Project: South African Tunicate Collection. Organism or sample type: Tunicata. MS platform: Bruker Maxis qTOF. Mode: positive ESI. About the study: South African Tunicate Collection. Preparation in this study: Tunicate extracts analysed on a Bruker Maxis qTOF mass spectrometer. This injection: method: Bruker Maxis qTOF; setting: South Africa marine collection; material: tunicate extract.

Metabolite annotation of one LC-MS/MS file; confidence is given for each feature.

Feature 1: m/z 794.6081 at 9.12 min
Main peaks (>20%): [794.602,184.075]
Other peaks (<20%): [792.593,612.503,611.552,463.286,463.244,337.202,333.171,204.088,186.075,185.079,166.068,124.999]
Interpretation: [M+H]+ of PC O-38:5, C46H84NO7P (rule-based lipid annotation). Only the total of carbons and double bonds is known.
Peak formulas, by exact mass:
  124.999 C2H6O4P+
  794.602 C46H85NO7P+ (precursor)

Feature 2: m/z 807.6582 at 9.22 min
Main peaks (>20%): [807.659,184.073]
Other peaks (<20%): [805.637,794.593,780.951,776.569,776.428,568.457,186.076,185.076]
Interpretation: The ion is C44H92N2O8P+. (p = 1.00).
Peak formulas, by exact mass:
  184.073 C5H15NO4P+
  807.659 C44H92N2O8P+ (precursor)

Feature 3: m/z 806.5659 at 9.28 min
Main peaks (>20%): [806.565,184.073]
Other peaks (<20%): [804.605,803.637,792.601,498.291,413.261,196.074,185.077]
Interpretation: Fragments are those of a phosphatidylcholine. Mass fits PC 38:6, C46H80NO8P, as [M+H]+.
Peak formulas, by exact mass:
  184.073 C5H15NO4P+
  196.074 C6H15NO4P+
  806.565 C46H81NO8P+ (precursor)

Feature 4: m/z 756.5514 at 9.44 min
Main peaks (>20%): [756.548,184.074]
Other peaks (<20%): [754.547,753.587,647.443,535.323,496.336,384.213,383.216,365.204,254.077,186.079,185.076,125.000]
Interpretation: PC 34:3, C42H78NO8P, [M+H]+; phosphatidylcholine by its class-specific fragments. Sum composition; the individual chains are not resolved.
Peak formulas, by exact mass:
  125.000 C2H6O4P+
  184.074 C5H15NO4P+
  384.213 C16H35NO7P+

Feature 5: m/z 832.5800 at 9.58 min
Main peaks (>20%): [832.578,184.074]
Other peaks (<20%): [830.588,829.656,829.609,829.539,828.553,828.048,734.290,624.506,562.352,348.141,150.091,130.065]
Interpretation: [M+H]+ of PC 40:7, C48H82NO8P (rule-based lipid annotation). Only the total of carbons and double bonds is known.
Peak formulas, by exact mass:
  130.065 C9H8N+
  150.091 C9H12NO+
  184.074 C5H15NO4P+
  348.141 C25H18NO+
  562.352 C28H53NO8P+
  832.578 C48H83NO8P+ (precursor)

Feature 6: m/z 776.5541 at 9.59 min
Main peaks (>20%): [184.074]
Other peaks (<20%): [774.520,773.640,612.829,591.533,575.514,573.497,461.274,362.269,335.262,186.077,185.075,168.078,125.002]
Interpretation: The ion is C45H79NO7P+. (p = 0.97).
Peak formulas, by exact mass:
  168.078 C5H15NO3P+
  184.074 C5H15NO4P+
  591.533 C38H71O4+

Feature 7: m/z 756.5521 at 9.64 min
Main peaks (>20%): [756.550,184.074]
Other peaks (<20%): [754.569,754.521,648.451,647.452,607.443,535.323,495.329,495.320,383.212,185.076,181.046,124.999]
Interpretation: phosphatidylcholine; PC 34:3; C42H78NO8P; [M+H]+.
Peak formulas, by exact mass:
  184.074 C5H15NO4P+
  756.550 C42H79NO8P+ (precursor)

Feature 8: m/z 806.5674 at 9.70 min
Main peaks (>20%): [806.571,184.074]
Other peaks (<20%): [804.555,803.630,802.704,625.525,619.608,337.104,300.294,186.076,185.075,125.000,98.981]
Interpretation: Fragments are those of a phosphatidylcholine. Mass fits PC 38:6, C46H80NO8P, as [M+H]+.
Peak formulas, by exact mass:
  125.000 C2H6O4P+
  184.074 C5H15NO4P+
  806.571 C46H81NO8P+ (precursor)

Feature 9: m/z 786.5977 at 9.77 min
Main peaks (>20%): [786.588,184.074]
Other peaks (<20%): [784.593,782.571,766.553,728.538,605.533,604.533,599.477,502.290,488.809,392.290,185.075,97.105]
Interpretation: Level 3: PC 36:2 | C44H84NO8P | [M+H]+.
Peak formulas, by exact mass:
  184.074 C5H15NO4P+
  502.290 C25H45NO7P+
  604.533 C38H70NO4+

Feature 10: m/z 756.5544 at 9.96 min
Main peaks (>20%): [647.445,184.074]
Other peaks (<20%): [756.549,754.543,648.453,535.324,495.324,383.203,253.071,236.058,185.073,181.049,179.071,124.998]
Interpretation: Level 3: PC 34:3 | C42H78NO8P | [M+H]+. Only the total of carbons and double bonds is known.
Peak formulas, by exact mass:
  179.071 C10H11O3+
  181.049 C9H9O4+
  184.074 C5H15NO4P+
  236.058 C11H10NO5+
  495.324 C28H48O5P+
  756.549 C42H79NO8P+ (precursor)

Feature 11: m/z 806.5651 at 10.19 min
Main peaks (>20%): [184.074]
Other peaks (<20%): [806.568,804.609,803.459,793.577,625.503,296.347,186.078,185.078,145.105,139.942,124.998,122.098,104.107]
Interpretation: [M+H]+ of PC 38:6, C46H80NO8P (rule-based lipid annotation).
Peak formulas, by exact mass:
  184.074 C5H15NO4P+
  806.568 C46H81NO8P+ (precursor)

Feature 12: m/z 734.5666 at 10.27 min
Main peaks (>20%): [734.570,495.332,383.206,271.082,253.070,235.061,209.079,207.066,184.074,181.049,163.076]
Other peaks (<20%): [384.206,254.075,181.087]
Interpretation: [M+H]+ of PC 32:0, C40H80NO8P (rule-based lipid annotation).
Peak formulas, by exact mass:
  163.076 C10H11O2+
  181.049 C9H9O4+
  181.087 C10H13O3+
  184.074 C5H15NO4P+
  207.066 C11H11O4+
  235.061 C12H11O5+
  734.570 C40H81NO8P+ (precursor)

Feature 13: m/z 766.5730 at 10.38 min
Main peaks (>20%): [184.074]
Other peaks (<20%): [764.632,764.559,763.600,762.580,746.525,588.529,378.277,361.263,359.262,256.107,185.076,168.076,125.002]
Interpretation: The ion is C44H81NO7P+. (p = 0.98).
Peak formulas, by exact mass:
  184.074 C5H15NO4P+

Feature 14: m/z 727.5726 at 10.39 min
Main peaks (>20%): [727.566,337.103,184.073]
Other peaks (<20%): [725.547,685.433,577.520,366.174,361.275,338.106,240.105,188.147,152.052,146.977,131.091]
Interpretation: Lipid: SM 36:3;O2 (C41H79N2O6P, [M+H]+).
Peak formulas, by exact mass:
  184.073 C5H15NO4P+

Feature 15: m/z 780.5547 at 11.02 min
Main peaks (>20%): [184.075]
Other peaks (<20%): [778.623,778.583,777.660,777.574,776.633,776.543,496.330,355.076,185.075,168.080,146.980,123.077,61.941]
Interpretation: C44H79NO8P+; most likely C44H78NO8P as [M+H]+. No structure assigned. (p = 1.00)

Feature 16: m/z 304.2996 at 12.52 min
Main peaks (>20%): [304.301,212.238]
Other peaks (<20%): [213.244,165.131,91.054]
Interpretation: Benzododecinium, CCCCCCCCCCCC[N+](C)(C)Cc1ccccc1 or a close isomer (C21H38N, [M]+). (p = 0.96).
Candidates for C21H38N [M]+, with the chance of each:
  Benzododecinium, CCCCCCCCCCCC[N+](C)(C)Cc1ccccc1, p=96%
  not listed, p=4%
Peak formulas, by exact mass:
  91.054 C7H7+
  212.238 C14H30N+ (C7H8 lost)
  304.301 C21H38N+ (precursor)

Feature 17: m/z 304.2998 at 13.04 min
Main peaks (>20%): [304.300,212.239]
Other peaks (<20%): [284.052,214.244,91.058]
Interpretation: The ion is C21H38N+. (p = 1.00).
Peak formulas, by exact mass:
  212.239 C14H30N+ (C7H8 lost)
  304.300 C21H38N+ (precursor)

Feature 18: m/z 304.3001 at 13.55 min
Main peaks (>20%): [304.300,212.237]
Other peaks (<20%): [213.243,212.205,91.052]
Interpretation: Benzododecinium, CCCCCCCCCCCC[N+](C)(C)Cc1ccccc1 or a close isomer (C21H38N, [M]+). (p = 0.94).
Candidates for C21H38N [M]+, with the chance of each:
  Benzododecinium, CCCCCCCCCCCC[N+](C)(C)Cc1ccccc1, p=94%
  not listed, p=6%
Peak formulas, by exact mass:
  212.237 C14H30N+ (C7H8 lost)
  304.300 C21H38N+ (precursor)

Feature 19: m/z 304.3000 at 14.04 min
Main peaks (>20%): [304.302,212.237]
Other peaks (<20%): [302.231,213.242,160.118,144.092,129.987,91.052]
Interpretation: Benzododecinium, CCCCCCCCCCCC[N+](C)(C)Cc1ccccc1 or a close isomer (C21H38N, [M]+). (p = 0.92).
Candidates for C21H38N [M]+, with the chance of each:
  Benzododecinium, CCCCCCCCCCCC[N+](C)(C)Cc1ccccc1, p=92%
  not listed, p=8%
Peak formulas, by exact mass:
  212.237 C14H30N+ (C7H8 lost)
  304.302 C21H38N+ (precursor)

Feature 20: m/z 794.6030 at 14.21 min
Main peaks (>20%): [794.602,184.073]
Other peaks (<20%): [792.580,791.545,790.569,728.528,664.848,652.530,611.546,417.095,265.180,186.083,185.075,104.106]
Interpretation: Lipid: PC O-38:5 (C46H84NO7P, [M+H]+). Only the total of carbons and double bonds is known.
Peak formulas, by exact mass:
  184.073 C5H15NO4P+
  265.180 C16H25O3+
  794.602 C46H85NO7P+ (precursor)
